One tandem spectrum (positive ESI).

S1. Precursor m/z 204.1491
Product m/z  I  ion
68.035  54
78.031  38
79.052  47
93.057  52
94.038  59
94.050  38
105.042  40
106.052  122
107.057  58
108.055  33
119.057  73
121.076  54  C7H9N2+ (C5H9N lost)
132.056  30
133.066  60
146.069  143
147.079  999
148.084  148
160.086  147  C9H10N3+ (C3H8 lost)
Annotation: Likely formula C12H17N3 ([M+H]+, ion C12H18N3+). RT = 1.6 min

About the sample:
Organism listed for the study: Marine sponges, algae and tunicates
Study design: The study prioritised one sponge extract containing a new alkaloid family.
Sample: extract: n-BuOH partition of EtOH extract; method: UPLC-QTOF MS/MS, Agilent 6545; material: marine sponge n-BuOH extract
Study: Marine Specimens Lab
